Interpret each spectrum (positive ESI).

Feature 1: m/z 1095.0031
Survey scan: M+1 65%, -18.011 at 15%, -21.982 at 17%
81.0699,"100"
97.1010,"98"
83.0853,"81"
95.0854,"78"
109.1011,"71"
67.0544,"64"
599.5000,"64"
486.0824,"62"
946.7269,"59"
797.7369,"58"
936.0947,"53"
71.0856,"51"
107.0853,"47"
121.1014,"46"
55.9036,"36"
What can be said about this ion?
Ion C71H132NO6+, likely [M+NH4]+ of C71H128O6; structure open. Estimated probability 1.00. tR 26.2 min. CE 27.5.
Peak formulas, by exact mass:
  797.7369 = C53H97O4+
  121.1014 = C9H13+
  109.1011 = C8H13+
  107.0853 = C8H11+
  97.1010 = C7H13+
  95.0854 = C7H11+
  83.0853 = C6H11+
  81.0699 = C6H9+
  71.0856 = C5H11+
  67.0544 = C5H7+

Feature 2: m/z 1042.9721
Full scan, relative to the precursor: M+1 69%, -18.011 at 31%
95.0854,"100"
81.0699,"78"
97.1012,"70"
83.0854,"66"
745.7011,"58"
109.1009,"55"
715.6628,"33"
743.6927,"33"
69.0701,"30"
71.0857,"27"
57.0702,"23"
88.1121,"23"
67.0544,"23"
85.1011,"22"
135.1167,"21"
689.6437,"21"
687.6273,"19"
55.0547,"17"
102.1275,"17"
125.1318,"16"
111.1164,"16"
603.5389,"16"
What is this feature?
Ion formula C67H128NO6+; adduct and structure open. Class: Glycerolipids. Estimated probability 0.98. tR 26.2 min. CE 27.5.
Peak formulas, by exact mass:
  743.6927 = C49H91O4+
  689.6437 = C45H85O4+
  687.6273 = C45H83O4+
  135.1167 = C10H15+
  125.1318 = C9H17+
  111.1164 = C8H15+
  109.1009 = C8H13+
  97.1012 = C7H13+
  95.0854 = C7H11+
  85.1011 = C6H13+
  83.0854 = C6H11+
  81.0699 = C6H9+
  71.0857 = C5H11+
  69.0701 = C5H9+
  67.0544 = C5H7+
  57.0702 = C4H9+
  55.0547 = C4H7+

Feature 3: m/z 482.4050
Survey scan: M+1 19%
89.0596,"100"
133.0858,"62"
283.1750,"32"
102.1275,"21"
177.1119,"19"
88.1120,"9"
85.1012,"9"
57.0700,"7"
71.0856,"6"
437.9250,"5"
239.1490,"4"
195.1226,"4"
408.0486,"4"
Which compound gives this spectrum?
Ion formula C25H56NO7+; adduct and structure open. Class: Organooxygen compounds. Estimated probability 0.98. tR 26.2 min. CE 27.5.
Peak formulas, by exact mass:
  283.1750 = C12H27O7+
  239.1490 = C10H23O6+
  195.1226 = C8H19O5+
  85.1012 = C6H13+
  71.0856 = C5H11+
  57.0700 = C4H9+

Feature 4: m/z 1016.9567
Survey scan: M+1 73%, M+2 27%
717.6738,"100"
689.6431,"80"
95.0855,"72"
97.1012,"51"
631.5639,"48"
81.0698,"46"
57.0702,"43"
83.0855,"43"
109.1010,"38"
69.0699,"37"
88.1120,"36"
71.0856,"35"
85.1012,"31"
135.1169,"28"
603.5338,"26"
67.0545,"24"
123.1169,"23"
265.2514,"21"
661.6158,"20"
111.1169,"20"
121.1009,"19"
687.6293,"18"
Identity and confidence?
Ion formula C65H126NO6+; adduct and structure open. Class: Glycerolipids. Estimated probability 0.99. tR 26.2 min. CE 27.5.
Peak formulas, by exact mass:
  717.6738 = C47H89O4+
  689.6431 = C45H85O4+
  687.6293 = C45H83O4+
  631.5639 = C41H75O4+
  603.5338 = C39H71O4+
  265.2514 = C18H33O+
  135.1169 = C10H15+
  123.1169 = C9H15+
  121.1009 = C9H13+
  111.1169 = C8H15+
  109.1010 = C8H13+
  97.1012 = C7H13+
  95.0855 = C7H11+
  85.1012 = C6H13+
  83.0855 = C6H11+
  81.0698 = C6H9+
  71.0856 = C5H11+
  69.0699 = C5H9+
  67.0545 = C5H7+
  57.0702 = C4H9+

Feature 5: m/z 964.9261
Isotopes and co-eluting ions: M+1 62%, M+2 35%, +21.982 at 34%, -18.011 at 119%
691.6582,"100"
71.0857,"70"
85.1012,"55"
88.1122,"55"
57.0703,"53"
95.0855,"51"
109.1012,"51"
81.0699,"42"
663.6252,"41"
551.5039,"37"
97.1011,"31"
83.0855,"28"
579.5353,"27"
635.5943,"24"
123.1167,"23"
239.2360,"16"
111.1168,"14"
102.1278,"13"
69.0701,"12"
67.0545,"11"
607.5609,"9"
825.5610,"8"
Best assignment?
Ion formula C61H122NO6+; adduct and structure open. Class: Glycerolipids. Estimated probability 0.98. tR 26.3 min. CE 27.5.
Peak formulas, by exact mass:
  691.6582 = C45H87O4+
  663.6252 = C43H83O4+
  635.5943 = C41H79O4+
  579.5353 = C37H71O4+
  551.5039 = C35H67O4+
  239.2360 = C16H31O+
  123.1167 = C9H15+
  111.1168 = C8H15+
  109.1012 = C8H13+
  97.1011 = C7H13+
  95.0855 = C7H11+
  85.1012 = C6H13+
  83.0855 = C6H11+
  81.0699 = C6H9+
  71.0857 = C5H11+
  69.0701 = C5H9+
  67.0545 = C5H7+
  57.0703 = C4H9+

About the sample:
Mass spectrometer: Thermo Q Exactive Orbitrap
Run type: pooled QC
Method: positive mode
Sample: material: Heart; sample source: Heart; chromatography: Reversed phase; Imtakt Cadenza CD-C18 (150 x 2.1mm, 3um); treatment: Control Diet
Title: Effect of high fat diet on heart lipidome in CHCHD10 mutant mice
